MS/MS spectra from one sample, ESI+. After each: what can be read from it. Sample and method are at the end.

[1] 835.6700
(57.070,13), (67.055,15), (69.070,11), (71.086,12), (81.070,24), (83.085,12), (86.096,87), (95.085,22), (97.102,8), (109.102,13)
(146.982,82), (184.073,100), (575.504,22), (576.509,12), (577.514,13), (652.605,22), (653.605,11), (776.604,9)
Ion formula C47H93N2NaO6P+; adduct and structure open. Class: Sphingolipids. Estimated probability 0.98. Elutes at 5.0 min.
Assigned peaks: 57.070 = C4H9+ | 67.055 = C5H7+ | 69.070 = C5H9+ | 71.086 = C5H11+ | 81.070 = C6H9+ | 83.085 = C6H11+ | 86.096 = C5H12N+ | 95.085 = C7H11+ | 146.982 = C2H5NaO4P+ | 576.509 = C33H71NO4P+ | 652.605 = C44H78NO2+ (loss of C3H15NNaO4P)

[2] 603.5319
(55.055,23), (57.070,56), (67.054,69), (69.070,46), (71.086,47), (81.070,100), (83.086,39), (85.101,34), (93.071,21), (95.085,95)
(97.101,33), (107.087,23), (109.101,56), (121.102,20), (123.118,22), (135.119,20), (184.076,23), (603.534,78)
C39H71O4+; most likely C39H72O5 as [M+H-H2O]+. No structure assigned. Estimated probability 0.90. Elutes at 5.1 min.
Assigned peaks: 55.055 = C4H7+ | 57.070 = C4H9+ | 67.054 = C5H7+ | 69.070 = C5H9+ | 71.086 = C5H11+ | 81.070 = C6H9+ | 83.086 = C6H11+ | 85.101 = C6H13+ | 93.071 = C7H9+ | 95.085 = C7H11+ | 97.101 = C7H13+ | 109.101 = C8H13+ | 603.534 = C39H71O4+ precursor

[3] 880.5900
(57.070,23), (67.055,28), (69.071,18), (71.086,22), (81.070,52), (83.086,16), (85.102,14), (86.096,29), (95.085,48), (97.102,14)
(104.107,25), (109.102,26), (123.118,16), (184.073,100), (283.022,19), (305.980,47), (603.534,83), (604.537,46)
Ion formula C45H87NO13P+; adduct and structure open. Class: Glycerophospholipids. Estimated probability 0.98. Elutes at 5.1 min.
Assigned peaks: 57.070 = C4H9+ | 67.055 = C5H7+ | 69.071 = C5H9+ | 71.086 = C5H11+ | 81.070 = C6H9+ | 83.086 = C6H11+ | 85.102 = C6H13+ | 95.085 = C7H11+ | 184.073 = C5H15NO4P+ | 603.534 = C39H71O4+

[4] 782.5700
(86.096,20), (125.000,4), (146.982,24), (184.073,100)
Ion formula C42H82NNaO8P+; adduct and structure open. Class: Glycerophospholipids. Estimated probability 0.95. Elutes at 5.1 min.
Assigned peaks: 86.096 = C5H12N+ | 146.982 = C2H5NaO4P+

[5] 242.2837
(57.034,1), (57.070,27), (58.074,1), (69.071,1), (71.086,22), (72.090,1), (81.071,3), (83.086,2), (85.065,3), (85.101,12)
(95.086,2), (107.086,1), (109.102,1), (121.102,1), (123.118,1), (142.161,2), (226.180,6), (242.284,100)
Ion formula C16H36N+; adduct and structure open. Class: Organonitrogen compounds. Estimated probability 1.00. Elutes at 5.3 min.
Assigned peaks: 57.070 = C4H9+ (loss of C12H27N) | 69.071 = C5H9+ (loss of C11H27N) | 71.086 = C5H11+ (loss of C11H25N) | 83.086 = C6H11+ (loss of C10H25N) | 85.101 = C6H13+ (loss of C10H23N) | 242.284 = C16H36N+ precursor

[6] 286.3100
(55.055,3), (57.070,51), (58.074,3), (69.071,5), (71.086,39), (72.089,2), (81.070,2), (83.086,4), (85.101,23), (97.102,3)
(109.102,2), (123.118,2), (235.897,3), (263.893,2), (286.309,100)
Ion formula C18H40NO+; adduct and structure open. Estimated probability 1.00. Elutes at 5.3 min.
Assigned peaks: 55.055 = C4H7+ | 57.070 = C4H9+ | 69.071 = C5H9+ | 71.086 = C5H11+ | 81.070 = C6H9+ | 83.086 = C6H11+ | 85.101 = C6H13+ | 97.102 = C7H13+ (loss of C11H27NO) | 286.309 = C18H40NO+ precursor

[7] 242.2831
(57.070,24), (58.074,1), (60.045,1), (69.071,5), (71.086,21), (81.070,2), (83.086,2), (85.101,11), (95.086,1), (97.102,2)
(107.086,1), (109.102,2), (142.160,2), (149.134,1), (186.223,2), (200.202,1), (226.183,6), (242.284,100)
Ion formula C16H36N+; adduct and structure open. Class: Organonitrogen compounds. Estimated probability 1.00. Elutes at 5.4 min.
Assigned peaks: 57.070 = C4H9+ (loss of C12H27N) | 69.071 = C5H9+ (loss of C11H27N) | 71.086 = C5H11+ (loss of C11H25N) | 83.086 = C6H11+ (loss of C10H25N) | 85.101 = C6H13+ (loss of C10H23N) | 97.102 = C7H13+ (loss of C9H23N) | 242.284 = C16H36N+ precursor

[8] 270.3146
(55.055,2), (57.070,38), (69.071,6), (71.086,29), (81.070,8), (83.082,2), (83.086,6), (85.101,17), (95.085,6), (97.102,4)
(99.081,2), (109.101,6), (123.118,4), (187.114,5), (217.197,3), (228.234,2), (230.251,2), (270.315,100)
Ion formula C18H40N+; adduct and structure open. Class: Organonitrogen compounds. Estimated probability 1.00. Elutes at 5.4 min.
Assigned peaks: 55.055 = C4H7+ | 57.070 = C4H9+ | 69.071 = C5H9+ | 71.086 = C5H11+ (loss of C13H29N) | 83.086 = C6H11+ (loss of C12H29N) | 85.101 = C6H13+ (loss of C12H27N) | 97.102 = C7H13+ (loss of C11H27N) | 270.315 = C18H40N+ precursor

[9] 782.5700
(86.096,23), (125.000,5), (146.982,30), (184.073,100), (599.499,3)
Ion formula C42H82NNaO8P+; adduct and structure open. Class: Glycerophospholipids. Estimated probability 0.95. Elutes at 5.5 min.
Assigned peaks: 86.096 = C5H12N+ | 146.982 = C2H5NaO4P+

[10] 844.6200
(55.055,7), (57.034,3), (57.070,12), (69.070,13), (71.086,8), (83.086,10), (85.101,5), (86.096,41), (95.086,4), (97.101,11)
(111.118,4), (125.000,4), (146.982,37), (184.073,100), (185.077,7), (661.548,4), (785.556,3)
Ion formula C48H88NNaO7P+; adduct and structure open. Class: Glycerophospholipids. This ion alone may not settle the call. Estimated probability 0.92. Elutes at 5.7 min.
Assigned peaks: 55.055 = C4H7+ | 57.070 = C4H9+ | 69.070 = C5H9+ | 71.086 = C5H11+ | 83.086 = C6H11+ | 85.101 = C6H13+ | 86.096 = C5H12N+ | 97.101 = C7H13+ | 146.982 = C2H5NaO4P+

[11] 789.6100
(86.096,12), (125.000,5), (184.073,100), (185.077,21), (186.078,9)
Not annotated. Elutes at 5.8 min.

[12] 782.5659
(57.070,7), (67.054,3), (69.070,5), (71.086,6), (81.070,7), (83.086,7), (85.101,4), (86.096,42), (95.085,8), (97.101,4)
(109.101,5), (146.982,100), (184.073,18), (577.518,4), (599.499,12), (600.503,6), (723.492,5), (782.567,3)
Best ion formula, uncertain: C42H82NNaO8P+. Class: Glycerophospholipids. Estimated probability 0.64. Elutes at 5.9 min.
Assigned peaks: 57.070 = C4H9+ | 69.070 = C5H9+ | 71.086 = C5H11+ | 81.070 = C6H9+ | 83.086 = C6H11+ | 86.096 = C5H12N+ | 95.085 = C7H11+ | 109.101 = C8H13+ | 146.982 = C2H5NaO4P+ | 723.492 = C39H73NaO8P+ (loss of C3H9N) | 782.567 = C42H82NNaO8P+ precursor

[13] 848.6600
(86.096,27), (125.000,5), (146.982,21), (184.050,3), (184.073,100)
No annotation. Elutes at 6.1 min.

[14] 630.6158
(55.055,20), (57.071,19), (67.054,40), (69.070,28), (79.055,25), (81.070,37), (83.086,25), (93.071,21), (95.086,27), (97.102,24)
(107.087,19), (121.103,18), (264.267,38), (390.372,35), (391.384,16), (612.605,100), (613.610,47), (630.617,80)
Cer 18:1;O2/24:1, C42H81NO3, [M+H-H2O]+; ceramide by its class-specific fragments. Elutes at 6.1 min.
Assigned peaks: 55.055 = C4H7+ | 57.071 = C4H9+ | 67.054 = C5H7+ | 69.070 = C5H9+ | 79.055 = C6H7+ | 81.070 = C6H9+ | 83.086 = C6H11+ | 93.071 = C7H9+ | 95.086 = C7H11+ | 97.102 = C7H13+ | 264.267 = C18H34N+ | 390.372 = C26H48NO+ | 612.605 = C42H78NO+ (loss of H2O) | 630.617 = C42H80NO2+ precursor

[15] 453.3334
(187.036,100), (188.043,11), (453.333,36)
No confident match or formula. Elutes at 6.2 min.

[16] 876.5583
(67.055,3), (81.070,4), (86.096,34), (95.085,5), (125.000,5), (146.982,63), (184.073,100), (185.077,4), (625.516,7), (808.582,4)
No annotation. Elutes at 6.2 min.

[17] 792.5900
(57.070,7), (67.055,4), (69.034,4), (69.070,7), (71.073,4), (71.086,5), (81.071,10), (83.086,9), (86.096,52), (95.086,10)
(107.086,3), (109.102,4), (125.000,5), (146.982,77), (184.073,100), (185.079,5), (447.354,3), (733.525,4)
Lipid PC O-38:6 (C46H82NO7P, [M+H]+); chains and positions are not fixed. Estimated probability 0.91. Elutes at 6.3 min.
Assigned peaks: 57.070 = C4H9+ | 67.055 = C5H7+ | 69.070 = C5H9+ | 71.086 = C5H11+ | 81.071 = C6H9+ | 83.086 = C6H11+ | 86.096 = C5H12N+ | 95.086 = C7H11+ | 125.000 = C2H6O4P+ | 184.073 = C5H15NO4P+

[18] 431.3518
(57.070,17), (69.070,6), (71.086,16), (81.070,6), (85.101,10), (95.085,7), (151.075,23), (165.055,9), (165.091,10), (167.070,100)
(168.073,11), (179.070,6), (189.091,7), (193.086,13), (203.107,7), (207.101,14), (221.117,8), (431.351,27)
Ion formula C28H47O3+; adduct and structure open. Class: Prenol lipids. Estimated probability 0.99. Elutes at 6.3 min.
Assigned peaks: 57.070 = C4H9+ | 69.070 = C5H9+ | 71.086 = C5H11+ | 81.070 = C6H9+ | 85.101 = C6H13+ | 95.085 = C7H11+ | 151.075 = C9H11O2+ | 165.055 = C9H9O3+ | 165.091 = C10H13O2+ | 167.070 = C9H11O3+ | 179.070 = C10H11O3+ | 189.091 = C12H13O2+ | 193.086 = C11H13O3+ | 203.107 = C13H15O2+ | 207.101 = C12H15O3+ | 221.117 = C13H17O3+ | 431.351 = C28H47O3+ precursor

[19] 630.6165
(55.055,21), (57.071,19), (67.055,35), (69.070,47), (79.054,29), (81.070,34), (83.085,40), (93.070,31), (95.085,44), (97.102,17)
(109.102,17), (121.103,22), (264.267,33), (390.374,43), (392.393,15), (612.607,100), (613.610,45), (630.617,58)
Fragments are those of a ceramide. Mass fits Cer 18:1;O2/24:1, C42H81NO3, as [M+H-H2O]+. Elutes at 6.3 min.
Assigned peaks: 55.055 = C4H7+ | 57.071 = C4H9+ | 67.055 = C5H7+ | 69.070 = C5H9+ | 79.054 = C6H7+ | 81.070 = C6H9+ | 83.085 = C6H11+ | 93.070 = C7H9+ | 95.085 = C7H11+ | 97.102 = C7H13+ | 264.267 = C18H34N+ | 390.374 = C26H48NO+ | 612.607 = C42H78NO+ (loss of H2O) | 630.617 = C42H80NO2+ precursor

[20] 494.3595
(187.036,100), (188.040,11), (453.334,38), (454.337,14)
No annotation. Elutes at 6.3 min.

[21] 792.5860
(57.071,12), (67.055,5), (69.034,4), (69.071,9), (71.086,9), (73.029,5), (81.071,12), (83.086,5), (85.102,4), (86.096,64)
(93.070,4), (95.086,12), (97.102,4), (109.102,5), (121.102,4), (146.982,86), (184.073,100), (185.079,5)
Lipid PC O-38:6 (C46H82NO7P, [M+H]+); chains and positions are not fixed. Estimated probability 0.90. Elutes at 6.4 min.
Assigned peaks: 57.071 = C4H9+ | 67.055 = C5H7+ | 69.034 = C4H5O+ | 69.071 = C5H9+ | 71.086 = C5H11+ | 73.029 = C3H5O2+ | 81.071 = C6H9+ | 83.086 = C6H11+ | 85.102 = C6H13+ | 86.096 = C5H12N+ | 93.070 = C7H9+ | 95.086 = C7H11+ | 97.102 = C7H13+ | 109.102 = C8H13+ | 184.073 = C5H15NO4P+

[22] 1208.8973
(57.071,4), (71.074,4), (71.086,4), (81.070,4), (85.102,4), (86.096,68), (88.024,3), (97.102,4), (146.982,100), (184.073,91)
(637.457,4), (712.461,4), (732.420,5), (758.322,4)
Unassigned. Elutes at 6.5 min.

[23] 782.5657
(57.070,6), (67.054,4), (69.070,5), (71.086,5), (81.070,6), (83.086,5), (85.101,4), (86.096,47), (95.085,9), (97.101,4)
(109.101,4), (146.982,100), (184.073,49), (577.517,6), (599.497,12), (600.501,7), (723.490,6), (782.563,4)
Best ion formula, uncertain: C42H82NNaO8P+. Class: Glycerophospholipids. Estimated probability 0.64. Elutes at 6.6 min.
Assigned peaks: 57.070 = C4H9+ | 67.054 = C5H7+ | 69.070 = C5H9+ | 71.086 = C5H11+ | 81.070 = C6H9+ | 83.086 = C6H11+ | 85.101 = C6H13+ | 86.096 = C5H12N+ | 95.085 = C7H11+ | 146.982 = C2H5NaO4P+ | 723.490 = C39H73NaO8P+ (loss of C3H9N) | 782.563 = C42H82NNaO8P+ precursor

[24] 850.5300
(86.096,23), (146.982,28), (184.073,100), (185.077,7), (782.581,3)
Not annotated. Elutes at 6.6 min.

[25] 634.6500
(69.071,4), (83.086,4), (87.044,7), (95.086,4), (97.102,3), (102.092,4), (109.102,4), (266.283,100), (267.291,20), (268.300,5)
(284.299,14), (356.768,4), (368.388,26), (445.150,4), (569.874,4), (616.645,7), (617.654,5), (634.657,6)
Ion formula C42H84NO2+; adduct and structure open. Estimated probability 1.00. Elutes at 6.6 min.
Assigned peaks: 69.071 = C5H9+ | 87.044 = C4H7O2+ | 266.283 = C18H36N+ | 268.300 = C18H38N+ | 368.388 = C24H50NO+ | 634.657 = C42H84NO2+ precursor

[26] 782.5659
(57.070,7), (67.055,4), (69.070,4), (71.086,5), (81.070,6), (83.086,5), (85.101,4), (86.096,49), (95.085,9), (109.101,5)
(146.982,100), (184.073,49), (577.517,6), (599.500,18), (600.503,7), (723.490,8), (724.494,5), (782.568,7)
Best ion formula, uncertain: C42H82NNaO8P+. Class: Glycerophospholipids. Estimated probability 0.64. Elutes at 6.7 min.
Assigned peaks: 57.070 = C4H9+ | 67.055 = C5H7+ | 69.070 = C5H9+ | 71.086 = C5H11+ | 81.070 = C6H9+ | 83.086 = C6H11+ | 86.096 = C5H12N+ | 95.085 = C7H11+ | 109.101 = C8H13+ | 146.982 = C2H5NaO4P+ | 723.490 = C39H73NaO8P+ (loss of C3H9N) | 782.568 = C42H82NNaO8P+ precursor

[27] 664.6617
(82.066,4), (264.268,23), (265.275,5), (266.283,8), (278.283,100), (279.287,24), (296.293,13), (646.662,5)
C43H86NO3+; most likely C43H85NO3 as [M+H]+. No structure assigned. Estimated probability 0.98. Elutes at 6.8 min.
Assigned peaks: 264.268 = C18H34N+ | 266.283 = C18H36N+ | 278.283 = C19H36N+ | 296.293 = C19H38NO+

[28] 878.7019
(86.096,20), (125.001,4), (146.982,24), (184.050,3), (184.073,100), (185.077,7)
Lipid PC O-44:5 (C52H96NO7P, [M+H]+); chains and positions are not fixed. Estimated probability 0.96. Elutes at 6.8 min.
Assigned peaks: 86.096 = C5H12N+ | 184.073 = C5H15NO4P+

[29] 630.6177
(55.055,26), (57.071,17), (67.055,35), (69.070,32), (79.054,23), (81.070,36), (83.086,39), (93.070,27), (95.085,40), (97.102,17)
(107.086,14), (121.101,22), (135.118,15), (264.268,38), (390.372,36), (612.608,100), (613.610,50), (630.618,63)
Head-group and chain ions give ceramide: Cer 18:1;O2/24:1, C42H81NO3, [M+H-H2O]+. Elutes at 6.8 min.
Assigned peaks: 55.055 = C4H7+ | 57.071 = C4H9+ | 67.055 = C5H7+ | 69.070 = C5H9+ | 79.054 = C6H7+ | 81.070 = C6H9+ | 83.086 = C6H11+ | 93.070 = C7H9+ | 95.085 = C7H11+ | 107.086 = C8H11+ | 121.101 = C9H13+ | 264.268 = C18H34N+ | 390.372 = C26H48NO+ | 612.608 = C42H78NO+ (loss of H2O) | 630.618 = C42H80NO2+ precursor

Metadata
Instrument: Q Exactive
Study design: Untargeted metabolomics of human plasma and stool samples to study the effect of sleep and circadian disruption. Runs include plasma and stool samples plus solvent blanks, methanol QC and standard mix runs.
Method: C18 RP-UHPLC, positive mode, Q Exactive
Run type: blank
Dataset: ONR HumanStudy
